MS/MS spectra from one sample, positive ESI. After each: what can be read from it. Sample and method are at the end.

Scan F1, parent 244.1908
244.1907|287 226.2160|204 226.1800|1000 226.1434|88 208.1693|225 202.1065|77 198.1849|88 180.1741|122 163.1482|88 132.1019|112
Likely formula C13H25NO3 ([M+H]+, ion C13H26NO3+). Elutes at 4.0 min.
Structure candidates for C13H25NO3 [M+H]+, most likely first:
  13-amino-13-oxotridecanoic acid, NC(=O)CCCCCCCCCCCC(=O)O (in silico) 0.08
  N-Undecanoylglycine, CCCCCCCCCCC(=O)NCC(=O)O 0.05
  NCCCC(=O)CCCCCCCCC(=O)O (in silico) 0.04
  other 0.83
Peak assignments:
  m/z 132.1019 C6H14NO2+ (C7H12O lost)
  m/z 163.1482 C12H19+ (CH7NO3 lost)
  m/z 180.1741 C12H22N+ (CH2O2 + H2O lost)
  m/z 198.1849 C12H24NO+ (CH2O2 lost)
  m/z 208.1693 C13H22NO+ (2 H2O lost)
  m/z 226.1800 C13H24NO2+ (H2O lost)
  m/z 244.1907 C13H26NO3+ (precursor)

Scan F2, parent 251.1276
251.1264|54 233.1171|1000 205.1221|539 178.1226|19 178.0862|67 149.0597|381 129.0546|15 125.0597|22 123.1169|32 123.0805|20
Likely formula C14H18O4 ([M+H]+, ion C14H19O4+). Likely class: Organooxygen compounds. Elutes at 4.0 min.
Structure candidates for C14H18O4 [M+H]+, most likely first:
  5-(4-ethoxyphenyl)-3-methyl-5-oxopentanoic acid, CCOc1ccc(C(=O)CC(C)CC(=O)O)cc1 0.22
  6-(4-ethoxyphenyl)-6-oxohexanoic acid, CCOc1ccc(C(=O)CCCCC(=O)O)cc1 0.17
  other 0.61
Peak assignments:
  m/z 149.0597 C9H9O2+ (C5H10O2 lost)
  m/z 205.1221 C13H17O2+ (CH2O2 lost)
  m/z 233.1171 C14H17O3+ (H2O lost)
  m/z 251.1264 C14H19O4+ (precursor)

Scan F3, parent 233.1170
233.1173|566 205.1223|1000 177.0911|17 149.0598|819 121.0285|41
Composition C14H17O3+; not identified further. Likely class: Organooxygen compounds. Elutes at 4.1 min.
Peak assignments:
  m/z 121.0285 C7H5O2+ (C7H12O lost)
  m/z 149.0598 C9H9O2+ (C5H8O lost)
  m/z 205.1223 C13H17O2+ (CO lost)
  m/z 233.1173 C14H17O3+ (precursor)

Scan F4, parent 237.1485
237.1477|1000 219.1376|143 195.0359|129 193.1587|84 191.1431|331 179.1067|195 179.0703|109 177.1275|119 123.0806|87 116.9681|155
Likely formula C14H20O3 ([M+H]+, ion C14H21O3+). Elutes at 4.7 min.
Peak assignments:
  m/z 123.0806 C8H11O+ (C6H10O2 lost)
  m/z 177.1275 C12H17O+ (C2H4O2 lost)
  m/z 179.0703 C10H11O3+ (C4H10 lost)
  m/z 179.1067 C11H15O2+ (C3H6O lost)
  m/z 191.1431 C13H19O+ (CH2O2 lost)
  m/z 193.1587 C13H21O+ (CO2 lost)
  m/z 219.1376 C14H19O2+ (H2O lost)
  m/z 237.1477 C14H21O3+ (precursor)

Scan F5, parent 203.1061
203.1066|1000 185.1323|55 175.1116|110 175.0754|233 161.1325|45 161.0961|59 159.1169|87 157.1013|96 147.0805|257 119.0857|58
Composition C13H15O2+; not identified further. Elutes at 4.9 min.
Peak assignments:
  m/z 119.0857 C9H11+ (C4H4O2 lost)
  m/z 147.0805 C10H11O+ (C3H4O lost)
  m/z 157.1013 C12H13+ (CH2O2 lost)
  m/z 159.1169 C12H15+ (CO2 lost)
  m/z 161.0961 C11H13O+ (C2H2O lost)
  m/z 175.0754 C11H11O2+ (C2H4 lost)
  m/z 175.1116 C12H15O+ (CO lost)
  m/z 203.1066 C13H15O2+ (precursor)

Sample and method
Organism or sample type: Homo sapiens
MS platform: LTQ Orbitrap Velos
Study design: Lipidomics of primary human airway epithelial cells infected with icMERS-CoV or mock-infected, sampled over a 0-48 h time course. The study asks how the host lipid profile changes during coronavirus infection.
Run details: material: primary human airway epithelial cells; treatment: icMERS-CoV infection; method: lipidomics LC-MS/MS positive mode, HSS T3 column, LTQ Orbitrap Velos; time: 12 h
Dataset: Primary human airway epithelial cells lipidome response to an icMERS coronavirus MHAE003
